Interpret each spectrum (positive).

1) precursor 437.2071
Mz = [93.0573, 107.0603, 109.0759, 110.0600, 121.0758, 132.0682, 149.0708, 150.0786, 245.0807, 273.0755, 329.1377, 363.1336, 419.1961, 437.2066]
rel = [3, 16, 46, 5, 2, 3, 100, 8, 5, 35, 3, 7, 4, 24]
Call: C25H28N2O5, [M+H]+: CCCc1cc(=O)oc2c3c(cc(OCC(=O)NCc4ccccn4)c12)OC(C)(C)CC3 or an isomer (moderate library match). Compound class: Phenylpropanoids and polyketides / Coumarins and derivatives. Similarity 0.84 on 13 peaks. tR 6.8 min.
Annotated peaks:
  107.0603 C6H7N2+
  109.0759 C6H9N2+
  121.0758 C7H9N2+
  149.0708 C8H9N2O+
  245.0807 C14H13O4+
  273.0755 C15H13O5+
  329.1377 C19H21O5+
  363.1336 C21H19N2O4+ (C4H10O lost)
  419.1961 C25H27N2O4+ (H2O lost)
  437.2066 precursor

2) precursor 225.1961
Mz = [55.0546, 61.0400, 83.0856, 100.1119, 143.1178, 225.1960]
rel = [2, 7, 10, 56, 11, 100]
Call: Dicyclohexylurea, O=C(NC1CCCCC1)NC1CCCCC1; C13H24N2O, [M+H]+. No standard was run. Class: Organic carbonic acids and derivatives. tR 6.6 min.
Annotated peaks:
  83.0856 C6H11+ (*C1CCCCC1)
  100.1119 C6H14N+ (*NC1CCCCC1)
  143.1178 C7H15N2O+ (*NC(=O)NC1CCCCC1)
  225.1960 precursor
Chance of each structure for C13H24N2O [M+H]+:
  Dicyclohexylurea, O=C(NC1CCCCC1)NC1CCCCC1 (0.99)
  other (0.01)

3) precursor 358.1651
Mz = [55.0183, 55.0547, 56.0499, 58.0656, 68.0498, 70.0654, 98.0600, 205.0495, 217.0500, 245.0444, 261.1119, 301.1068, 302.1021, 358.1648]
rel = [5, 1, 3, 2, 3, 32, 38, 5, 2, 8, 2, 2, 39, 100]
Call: Composition C20H24NO5+; not identified further. Class: Coumarins and derivatives. tR 7.1 min.
Annotated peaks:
  55.0183 C3H3O+
  56.0499 C3H6N+
  58.0656 C3H8N+
  68.0498 C4H6N+
  70.0654 C4H8N+
  98.0600 C5H8NO+
  205.0495 C11H9O4+
  217.0500 C12H9O4+
  245.0444 C13H9O5+
  261.1119 C15H17O4+ (C5H7NO lost)
  301.1068 C17H17O5+ (C3H7N lost)
  302.1021 C16H16NO5+ (C4H8 lost)
  358.1648 precursor

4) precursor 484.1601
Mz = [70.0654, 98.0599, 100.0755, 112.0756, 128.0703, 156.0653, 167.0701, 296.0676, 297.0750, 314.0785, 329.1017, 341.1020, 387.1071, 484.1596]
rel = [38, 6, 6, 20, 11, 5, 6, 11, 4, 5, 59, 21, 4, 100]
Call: Composition C25H26NO9+; not identified further. Class: Aurone flavonoids. tR 6.9 min.
Annotated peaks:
  70.0654 C4H8N+
  98.0599 C5H8NO+
  100.0755 C5H10NO+
  112.0756 C6H10NO+
  128.0703 C6H10NO2+
  156.0653 C7H10NO3+
  167.0701 C9H11O3+
  296.0676 C17H12O5+•
  297.0750 C17H13O5+
  329.1017 C18H17O6+
  341.1020 C19H17O6+
  387.1071 C20H19O8+ (C5H7NO lost)
  484.1596 precursor

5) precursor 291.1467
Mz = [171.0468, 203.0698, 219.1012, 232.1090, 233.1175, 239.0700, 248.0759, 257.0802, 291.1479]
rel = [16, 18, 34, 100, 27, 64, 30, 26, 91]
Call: Not annotated. tR 7.2 min.

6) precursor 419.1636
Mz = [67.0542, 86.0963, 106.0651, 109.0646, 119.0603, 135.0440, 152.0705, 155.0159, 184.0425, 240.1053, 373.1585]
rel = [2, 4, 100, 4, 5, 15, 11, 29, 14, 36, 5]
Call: Likely formula C21H26N2O5S ([M+H]+, ion C21H27N2O5S+). Class: Carboxylic acids and derivatives. tR 7.2 min.
Annotated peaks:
  86.0963 C5H12N+
  106.0651 C7H8N+
  119.0603 C7H7N2+
  135.0440 C8H7O2+
  152.0705 C8H10NO2+
  155.0159 C7H7O2S+
  184.0425 C8H10NO2S+
  240.1053 C12H18NO2S+
  373.1585 C20H25N2O3S+ (CH2O2 lost)
Chance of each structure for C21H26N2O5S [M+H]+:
  Cc1ccc(S(=O)(=O)NC(CC(C)C)C(=O)NC(C(=O)O)c2ccccc2)cc1 (in silico) (0.21)
  other (0.79)

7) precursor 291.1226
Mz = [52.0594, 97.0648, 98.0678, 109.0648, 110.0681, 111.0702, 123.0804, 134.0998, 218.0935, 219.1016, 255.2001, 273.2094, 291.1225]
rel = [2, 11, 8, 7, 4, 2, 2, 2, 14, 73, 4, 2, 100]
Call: Best ion formula, uncertain: C16H19O5+. tR 7.0 min.
Annotated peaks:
  97.0648 C6H9O+
  109.0648 C7H9O+
  218.0935 C13H14O3+•
  219.1016 C13H15O3+ (C3H4O2 lost)
  291.1225 precursor
Chance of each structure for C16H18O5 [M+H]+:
  2-(8-methyl-2-oxo-4-propylchromen-7-yl)oxypropanoic acid, CCCc1cc(=O)oc2c(C)c(OC(C)C(=O)O)ccc12 (0.29)
  2-(4-butyl-2-oxochromen-7-yl)oxypropanoic acid, CCCCc1cc(=O)oc2cc(OC(C)C(=O)O)ccc12 (0.16)
  2-(7-methyl-2-oxo-4-propylchromen-5-yl)oxypropanoic acid, CCCc1cc(=O)oc2cc(C)cc(OC(C)C(=O)O)c12 (0.03)
  2-(4-methyl-2-oxo-3-propylchromen-7-yl)oxypropanoic acid, CCCc1c(C)c2ccc(OC(C)C(=O)O)cc2oc1=O (0.03)
  other (0.49)

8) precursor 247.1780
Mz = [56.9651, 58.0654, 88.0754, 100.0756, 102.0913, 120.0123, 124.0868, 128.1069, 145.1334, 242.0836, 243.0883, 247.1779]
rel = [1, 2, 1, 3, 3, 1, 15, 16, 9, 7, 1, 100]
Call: Dicyclohexylurea, O=C(NC1CCCCC1)NC1CCCCC1; C13H24N2O, [M+Na]+. No standard was run. Class: Organic carbonic acids and derivatives. Another ion of the same compound would help confirm this. tR 6.6 min.
Annotated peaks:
  58.0654 C3H8N+
  100.0756 C5H10NO+
  102.0913 C5H12NO+
  128.1069 C7H14NO+ (*C(=O)NC1CCCCC1)
  145.1334 C7H17N2O+
  247.1779 precursor

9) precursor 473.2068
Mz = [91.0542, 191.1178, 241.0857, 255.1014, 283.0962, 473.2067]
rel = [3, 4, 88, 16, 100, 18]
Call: Likely formula C28H28N2O5 ([M+H]+, ion C28H29N2O5+). Class: Coumarins and derivatives. tR 7.2 min.
Annotated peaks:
  241.0857 C15H13O3+
  255.1014 C16H15O3+
  283.0962 C17H15O4+
  473.2067 precursor

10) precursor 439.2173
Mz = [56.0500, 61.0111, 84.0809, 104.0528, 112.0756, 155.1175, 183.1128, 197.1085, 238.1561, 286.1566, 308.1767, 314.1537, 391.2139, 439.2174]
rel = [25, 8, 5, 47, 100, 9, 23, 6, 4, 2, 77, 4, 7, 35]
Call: C21H31FN4O3S, [M+H]+: CSCCC(N)C(=O)N1CCC(C(=O)NC(C)C(=O)NCc2ccc(F)cc2)CC1 or an isomer (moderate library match). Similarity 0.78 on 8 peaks. tR 7.1 min.
Annotated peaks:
  104.0528 C4H10NS+
  112.0756 C6H10NO+
  155.1175 C8H15N2O+
  197.1085 C10H14FN2O+
  238.1561 C9H21FN3O3+
  286.1566 C13H21FN3O3+
  308.1767 C16H23FN3O2+
  391.2139 C20H28FN4O3+ (CH4S lost)
  439.2174 precursor

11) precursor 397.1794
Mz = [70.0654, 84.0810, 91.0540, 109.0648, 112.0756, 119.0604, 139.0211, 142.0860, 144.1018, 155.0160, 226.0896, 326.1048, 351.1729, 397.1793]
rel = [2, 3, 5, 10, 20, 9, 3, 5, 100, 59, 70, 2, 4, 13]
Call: Likely formula C19H28N2O5S ([M+H]+, ion C19H29N2O5S+). Class: Carboxylic acids and derivatives. tR 7.1 min.
Annotated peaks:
  91.0540 C7H7+
  109.0648 C7H9O+
  112.0756 C6H10NO+
  119.0604 C7H7N2+
  142.0860 C7H12NO2+
  144.1018 C7H14NO2+
  155.0160 C7H7O2S+
  226.0896 C11H16NO2S+
  397.1793 precursor
Chance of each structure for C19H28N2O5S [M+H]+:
  COC(=O)C1CCN(C(=O)C(NS(=O)(=O)c2ccc(C)cc2)C(C)C)CC1 (in silico) (0.21)
  other (0.79)

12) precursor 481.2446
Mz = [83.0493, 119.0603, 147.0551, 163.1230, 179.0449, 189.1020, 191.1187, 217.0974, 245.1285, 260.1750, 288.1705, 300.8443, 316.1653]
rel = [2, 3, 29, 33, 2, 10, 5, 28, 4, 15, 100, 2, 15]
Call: C26H32N4O5, [M+H]+: C1(=O)Nc2ccccc2N(C(=O)NC(C(=O)NC(Cc2ccccc2)C(=O)O)C(C)C)C1C(C)C or an isomer (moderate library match). Belongs to Organic acids and derivatives / Carboxylic acids and derivatives. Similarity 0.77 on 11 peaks. tR 6.8 min.
Annotated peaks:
  119.0603 C7H7N2+
  147.0551 C8H7N2O+
  163.1230 C10H15N2+
  179.0449 C8H7N2O3+
  189.1020 C11H13N2O+
  191.1187 C11H15N2O+
  217.0974 C12H13N2O2+
  245.1285 C14H17N2O2+
  260.1750 C15H22N3O+
  288.1705 C16H22N3O2+
  316.1653 C17H22N3O3+

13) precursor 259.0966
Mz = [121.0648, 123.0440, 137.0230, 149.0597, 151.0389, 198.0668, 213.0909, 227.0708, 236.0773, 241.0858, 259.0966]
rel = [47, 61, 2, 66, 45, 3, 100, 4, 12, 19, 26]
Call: [M+H]+ of C15H14O4. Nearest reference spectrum Ononetin, COc1ccc(CC(=O)c2ccc(O)cc2O)cc1; the fit is partial, so an isomer is as likely. Belongs to Phenylpropanoids and polyketides / Stilbenes. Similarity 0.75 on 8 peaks. tR 7.0 min.
Annotated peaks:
  121.0648 C8H9O+
  123.0440 C7H7O2+
  137.0230 C7H5O3+
  149.0597 C9H9O2+
  151.0389 C8H7O3+
  213.0909 C14H13O2+ (CH2O2 lost)
  241.0858 C15H13O3+ (H2O lost)
  259.0966 precursor

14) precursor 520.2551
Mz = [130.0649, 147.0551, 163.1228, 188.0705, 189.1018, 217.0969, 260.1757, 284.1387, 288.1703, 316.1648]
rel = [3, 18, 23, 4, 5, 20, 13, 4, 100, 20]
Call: [M+H]+ of C28H33N5O5; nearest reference CC(C)C(NC(=O)N1c2ccccc2NC(=O)C1C(C)C)C(=O)NC(Cc1c[nH]c2ccccc12)C(=O)O, or a close isomer. Compound class: Organic acids and derivatives > Carboxylic acids and derivatives. tR 6.6 min.
Annotated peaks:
  130.0649 C9H8N+
  147.0551 C8H7N2O+
  163.1228 C10H15N2+
  188.0705 C11H10NO2+
  189.1018 C11H13N2O+
  217.0969 C12H13N2O2+
  260.1757 C15H22N3O+
  284.1387 C16H18N3O2+
  288.1703 C16H22N3O2+
  316.1648 C17H22N3O3+

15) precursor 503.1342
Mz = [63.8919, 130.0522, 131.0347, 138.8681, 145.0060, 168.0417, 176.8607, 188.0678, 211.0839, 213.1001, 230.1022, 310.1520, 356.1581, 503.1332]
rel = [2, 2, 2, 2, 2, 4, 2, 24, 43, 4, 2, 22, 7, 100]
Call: Unassigned. tR 6.6 min.

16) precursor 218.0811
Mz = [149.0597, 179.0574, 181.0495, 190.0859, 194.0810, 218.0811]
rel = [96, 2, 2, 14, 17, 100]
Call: Composition C12H12NO3+; not identified further. tR 6.7 min.
Annotated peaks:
  149.0597 C9H9O2+ (C3H3NO lost)
  190.0859 C11H12NO2+ (CO lost)
  218.0811 precursor

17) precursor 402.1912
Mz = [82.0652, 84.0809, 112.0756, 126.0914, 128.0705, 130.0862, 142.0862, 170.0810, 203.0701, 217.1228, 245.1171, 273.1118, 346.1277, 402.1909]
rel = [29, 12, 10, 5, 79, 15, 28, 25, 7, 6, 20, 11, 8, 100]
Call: [M+H]+ of C22H27NO6; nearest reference CCCCc1cc(=O)oc2cc(C)cc(OCC(=O)N3CCC(C(=O)O)CC3)c12, or a close isomer. Belongs to Phenylpropanoids and polyketides > Coumarins and derivatives. tR 7.1 min.
Annotated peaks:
  112.0756 C6H10NO+
  126.0914 C7H12NO+
  128.0705 C6H10NO2+
  130.0862 C6H12NO2+
  142.0862 C7H12NO2+
  170.0810 C8H12NO3+
  203.0701 C12H11O3+
  217.1228 C14H17O2+
  245.1171 C15H17O3+
  273.1118 C16H17O4+
  346.1277 C18H20NO6+ (C4H8 lost)
  402.1909 precursor

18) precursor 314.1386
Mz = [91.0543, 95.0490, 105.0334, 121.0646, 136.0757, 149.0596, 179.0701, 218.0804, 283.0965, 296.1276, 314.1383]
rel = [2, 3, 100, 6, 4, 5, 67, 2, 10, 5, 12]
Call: Composition C18H20NO4+; not identified further. tR 6.6 min.
Annotated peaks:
  105.0334 C7H5O+
  121.0646 C8H9O+
  149.0596 C9H9O2+
  179.0701 C10H11O3+
  283.0965 C17H15O4+ (CH5N lost)
  296.1276 C18H18NO3+ (H2O lost)
  314.1383 precursor

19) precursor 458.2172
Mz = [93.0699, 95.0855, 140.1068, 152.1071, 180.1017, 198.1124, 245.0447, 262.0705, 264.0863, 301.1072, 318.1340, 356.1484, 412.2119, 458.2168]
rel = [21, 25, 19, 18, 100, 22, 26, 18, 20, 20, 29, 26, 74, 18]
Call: Level 3: C25H31NO7 | [M+H]+ | O=c1cc(C)c2c(OCC(=O)NCC3CCC(C(=O)O)CC3)cc3c(c2o1)CCC(C)(C)O3 or isomer. Compound class: Coumarins and derivatives. tR 7.1 min.
Annotated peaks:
  95.0855 C7H11+
  140.1068 C8H14NO+
  152.1071 C9H14NO+
  180.1017 C10H14NO2+
  198.1124 C10H16NO3+
  245.0447 C13H9O5+
  262.0705 C13H12NO5+
  264.0863 C13H14NO5+
  301.1072 C17H17O5+
  318.1340 C17H20NO5+
  356.1484 C20H22NO5+
  412.2119 C24H30NO5+ (CH2O2 lost)
  458.2168 precursor

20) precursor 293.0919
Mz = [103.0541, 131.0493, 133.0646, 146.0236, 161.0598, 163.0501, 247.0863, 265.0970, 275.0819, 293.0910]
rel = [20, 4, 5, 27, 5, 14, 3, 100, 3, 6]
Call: Composition C17H13N2O3+; not identified further. Class: Phenylpropanoic acids. tR 7.0 min.
Annotated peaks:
  103.0541 C8H7+
  133.0646 C9H9O+
  161.0598 C10H9O2+
  163.0501 C8H7N2O2+
  265.0970 C16H13N2O2+ (CO lost)
  293.0910 precursor

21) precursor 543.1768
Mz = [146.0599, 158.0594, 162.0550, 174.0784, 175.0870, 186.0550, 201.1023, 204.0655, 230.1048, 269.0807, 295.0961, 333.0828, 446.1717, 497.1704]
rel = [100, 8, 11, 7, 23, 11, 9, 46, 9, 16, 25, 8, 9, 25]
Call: Level 3: C30H26N2O8 | [M+H]+ | COc1ccc(-c2cc(=O)oc3cc(OC(C)C(=O)NC(Cc4c[nH]c5ccc(O)cc45)C(=O)O)ccc23)cc1 or isomer. Belongs to Phenylpropanoids and polyketides > Neoflavonoids. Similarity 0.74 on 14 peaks. tR 7.0 min.
Annotated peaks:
  146.0599 C9H8NO+
  158.0594 C10H8NO+
  162.0550 C9H8NO2+
  175.0870 C10H11N2O+
  186.0550 C11H8NO2+
  201.1023 C12H13N2O+
  204.0655 C11H10NO3+
  269.0807 C16H13O4+
  295.0961 C18H15O4+
  497.1704 C29H25N2O6+ (CH2O2 lost)

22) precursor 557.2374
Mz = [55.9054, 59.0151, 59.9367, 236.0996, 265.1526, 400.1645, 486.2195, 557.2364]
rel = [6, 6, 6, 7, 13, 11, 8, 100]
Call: Likely formula C29H34N4O6 ([M+Na]+, ion C29H34N4NaO6+). Class: Carboxylic acids and derivatives. Another ion of the same compound would help confirm this. tR 7.2 min.
Annotated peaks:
  236.0996 C9H15N3NaO3+
  265.1526 C12H22N2NaO3+
  400.1645 C24H22N3O3+
  557.2364 precursor

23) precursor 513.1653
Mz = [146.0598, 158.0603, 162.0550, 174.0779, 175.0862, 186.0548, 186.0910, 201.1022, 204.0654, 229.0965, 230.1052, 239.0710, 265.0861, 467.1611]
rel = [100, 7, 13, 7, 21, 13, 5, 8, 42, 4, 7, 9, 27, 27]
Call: Tentative: 5-hydroxy-N-{2-[(2-oxo-4-phenyl-2H-chromen-7-yl)oxy]propanoyl}tryptophan (C29H24N2O7, [M+H]+), CC(Oc1ccc2c(-c3ccccc3)cc(=O)oc2c1)C(=O)NC(Cc1c[nH]c2ccc(O)cc12)C(=O)O, or a close isomer. (Phenylpropanoids and polyketides > Neoflavonoids). tR 6.7 min.
Annotated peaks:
  146.0598 C9H8NO+
  158.0603 C10H8NO+
  162.0550 C9H8NO2+
  175.0862 C10H11N2O+
  186.0548 C11H8NO2+
  186.0910 C12H12NO+
  201.1022 C12H13N2O+
  204.0654 C11H10NO3+
  229.0965 C13H13N2O2+
  239.0710 C15H11O3+
  265.0861 C17H13O3+
  467.1611 C28H23N2O5+ (CH2O2 lost)

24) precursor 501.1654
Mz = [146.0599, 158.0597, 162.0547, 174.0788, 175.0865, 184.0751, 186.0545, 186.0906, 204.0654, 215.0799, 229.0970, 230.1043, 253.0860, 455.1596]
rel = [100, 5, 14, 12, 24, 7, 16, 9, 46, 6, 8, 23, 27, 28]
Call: C28H24N2O7, [M+H]+: Cc1c(OC(C)C(=O)NC(Cc2c[nH]c3ccc(O)cc23)C(=O)O)ccc2c1oc(=O)c1ccccc12 or an isomer (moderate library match). Compound class: Organic acids and derivatives > Carboxylic acids and derivatives. tR 6.7 min.
Annotated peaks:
  146.0599 C9H8NO+
  158.0597 C10H8NO+
  162.0547 C9H8NO2+
  174.0788 C10H10N2O+•
  175.0865 C10H11N2O+
  184.0751 C12H10NO+
  186.0545 C11H8NO2+
  186.0906 C12H12NO+
  204.0654 C11H10NO3+
  229.0970 C13H13N2O2+
  230.1043 C13H14N2O2+•
  253.0860 C16H13O3+
  455.1596 C27H23N2O5+ (CH2O2 lost)

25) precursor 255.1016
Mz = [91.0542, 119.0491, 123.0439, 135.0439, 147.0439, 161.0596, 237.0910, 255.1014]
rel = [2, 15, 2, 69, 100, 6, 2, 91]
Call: Likely formula C16H14O3 ([M+H]+, ion C16H15O3+). tR 7.0 min.
Annotated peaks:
  119.0491 C8H7O+
  135.0439 C8H7O2+
  147.0439 C9H7O2+
  161.0596 C10H9O2+ (C6H6O lost)
  255.1014 precursor

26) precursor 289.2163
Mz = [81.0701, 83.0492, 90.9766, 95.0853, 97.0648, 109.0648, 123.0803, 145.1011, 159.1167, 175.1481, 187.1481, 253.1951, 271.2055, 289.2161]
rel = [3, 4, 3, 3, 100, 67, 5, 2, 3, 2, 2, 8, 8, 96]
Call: Neutral formula C19H28O2 ([M+H]+); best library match Testosterone, SMILES CC12CCC(=O)C=C1CCC1C2CCC2(C)C(O)CCC12. (Steroids and steroid derivatives). tR 7.0 min.
Annotated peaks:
  81.0701 C6H9+
  83.0492 C5H7O+
  95.0853 C7H11+
  97.0648 C6H9O+
  109.0648 C7H9O+
  123.0803 C8H11O+
  145.1011 C11H13+
  159.1167 C12H15+
  175.1481 C13H19+
  187.1481 C14H19+
  253.1951 C19H25+ (2 H2O lost)
  271.2055 C19H27O+ (H2O lost)
  289.2161 precursor

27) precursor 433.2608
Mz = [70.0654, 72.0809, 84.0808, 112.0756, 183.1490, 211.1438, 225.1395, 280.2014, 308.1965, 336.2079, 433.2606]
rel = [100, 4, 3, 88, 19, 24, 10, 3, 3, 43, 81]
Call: CC(C)C(NC(=O)C1CCN(C(=O)C2CCCN2)CC1)C(=O)NCc1ccc(F)cc1 or a close isomer (C23H33FN4O3, [M+H]+). Class: Carboxylic acids and derivatives. tR 7.0 min.
Annotated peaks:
  70.0654 C4H8N+
  112.0756 C6H10NO+
  183.1490 C10H19N2O+
  211.1438 C11H19N2O2+
  336.2079 C18H27FN3O2+ (C5H7NO lost)
  433.2606 precursor
Chance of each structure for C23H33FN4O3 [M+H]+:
  CC(C)C(NC(=O)C1CCN(C(=O)C2CCCN2)CC1)C(=O)NCc1ccc(F)cc1 (0.35)
  other (0.65)

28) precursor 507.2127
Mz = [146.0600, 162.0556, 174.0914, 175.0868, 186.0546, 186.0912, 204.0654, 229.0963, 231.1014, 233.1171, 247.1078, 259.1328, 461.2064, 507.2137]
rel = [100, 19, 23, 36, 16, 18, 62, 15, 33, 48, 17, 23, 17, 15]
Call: C28H30N2O7, [M+H]+: CCCCc1cc(=O)oc2cc(C)cc(OC(C)C(=O)NC(Cc3c[nH]c4ccc(O)cc34)C(=O)O)c12 or an isomer (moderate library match). (Organic acids and derivatives / Carboxylic acids and derivatives). tR 7.1 min.
Annotated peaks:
  146.0600 C9H8NO+
  162.0556 C9H8NO2+
  175.0868 C10H11N2O+
  186.0546 C11H8NO2+
  186.0912 C12H12NO+
  204.0654 C11H10NO3+
  229.0963 C13H13N2O2+
  231.1014 C14H15O3+
  233.1171 C14H17O3+
  247.1078 C13H15N2O3+
  259.1328 C16H19O3+
  507.2137 precursor

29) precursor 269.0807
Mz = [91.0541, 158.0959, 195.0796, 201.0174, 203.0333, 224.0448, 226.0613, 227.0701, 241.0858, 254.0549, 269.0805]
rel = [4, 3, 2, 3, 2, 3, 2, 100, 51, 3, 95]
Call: Composition C16H13O4+; not identified further. Class: Coumarins and derivatives. tR 6.5 min.
Annotated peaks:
  91.0541 C7H7+
  227.0701 C14H11O3+ (C2H2O lost)
  241.0858 C15H13O3+ (CO lost)
  269.0805 precursor

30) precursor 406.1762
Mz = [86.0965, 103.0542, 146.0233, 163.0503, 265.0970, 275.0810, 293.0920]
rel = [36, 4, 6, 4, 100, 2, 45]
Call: Best ion formula, uncertain: C23H24N3O4+. tR 7.0 min.
Annotated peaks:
  86.0965 C5H12N+
  265.0970 C16H13N2O2+
  293.0920 C17H13N2O3+
Chance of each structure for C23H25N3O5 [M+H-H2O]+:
  CCC(C)C(NC(=O)C(Cc1ccccc1)n1c(=O)[nH]c2ccccc2c1=O)C(=O)O (0.21)
  CC(C)CC(NC(=O)C(Cc1ccccc1)n1c(=O)[nH]c2ccccc2c1=O)C(=O)O (0.05)
  other (0.74)

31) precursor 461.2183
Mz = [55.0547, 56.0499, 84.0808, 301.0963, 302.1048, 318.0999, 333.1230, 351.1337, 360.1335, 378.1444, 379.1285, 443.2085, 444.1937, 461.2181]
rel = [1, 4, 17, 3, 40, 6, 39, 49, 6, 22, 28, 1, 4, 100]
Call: Likely formula C26H28N4O4 ([M+H]+, ion C26H29N4O4+). tR 7.2 min.
Annotated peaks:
  56.0499 C3H6N+
  84.0808 C5H10N+
  301.0963 C19H13N2O2+
  302.1048 C19H14N2O2+•
  318.0999 C19H14N2O3+•
  333.1230 C20H17N2O3+
  351.1337 C20H19N2O4+
  360.1335 C21H18N3O3+
  378.1444 C21H20N3O4+ (C5H9N lost)
  461.2181 precursor

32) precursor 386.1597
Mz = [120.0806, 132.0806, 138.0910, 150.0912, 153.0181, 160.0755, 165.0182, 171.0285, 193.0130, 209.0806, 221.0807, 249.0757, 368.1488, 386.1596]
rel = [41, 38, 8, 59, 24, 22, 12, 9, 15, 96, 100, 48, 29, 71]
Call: C21H23NO6, [M+H]+: CC1(C)CC(=O)c2c(O)cc(OCC(=O)Nc3ccc(CCO)cc3)cc2O1 or an isomer (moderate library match). Belongs to Organoheterocyclic compounds > Benzopyrans. tR 6.7 min.
Annotated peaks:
  120.0806 C8H10N+
  132.0806 C9H10N+
  138.0910 C8H12NO+
  150.0912 C9H12NO+
  153.0181 C7H5O4+
  160.0755 C10H10NO+
  165.0182 C8H5O4+
  193.0130 C9H5O5+
  209.0806 C11H13O4+
  221.0807 C12H13O4+
  249.0757 C13H13O5+
  368.1488 C21H22NO5+ (H2O lost)
  386.1596 precursor

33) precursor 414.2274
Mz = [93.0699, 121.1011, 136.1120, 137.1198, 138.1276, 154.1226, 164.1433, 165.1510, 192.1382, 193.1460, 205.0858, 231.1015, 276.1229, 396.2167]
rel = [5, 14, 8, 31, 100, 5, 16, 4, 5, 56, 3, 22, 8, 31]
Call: [M+H]+ of C24H31NO5; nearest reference CCc1cc(=O)oc2c(C)c(OC(C)C(=O)N3CCC4(O)CCCCC4C3)ccc12, or a close isomer. Ambiguous: Cc1c(C)c2ccc(OC(C)C(=O)N3CCC4(O)CCCCC4C3)c(C)c2oc1=O fits too. Compound class: Coumarins and derivatives. tR 6.9 min.
Annotated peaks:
  121.1011 C9H13+
  136.1120 C9H14N+
  138.1276 C9H16N+
  154.1226 C9H16NO+
  164.1433 C11H18N+
  192.1382 C12H18NO+
  193.1460 C12H19NO+•
  205.0858 C12H13O3+
  231.1015 C14H15O3+
  276.1229 C15H18NO4+
  396.2167 C24H30NO4+ (H2O lost)

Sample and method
MS platform: Q Exactive
Study design: A mixture of natural products from an NIH library was exposed to UV light and compared with the unexposed mixture. Acetonitrile solvent blanks were run alongside. The aim is to track photochemical transformation of the compounds.
Preparation in this study: Natural product library mixture, with and without UV exposure, analysed by LC-MS on a Q Exactive.
Material: natural products mixture
Treatment: no UV (control)
Dataset: NIH Natural products mixture exposed to UV light
Tags: Natural Products
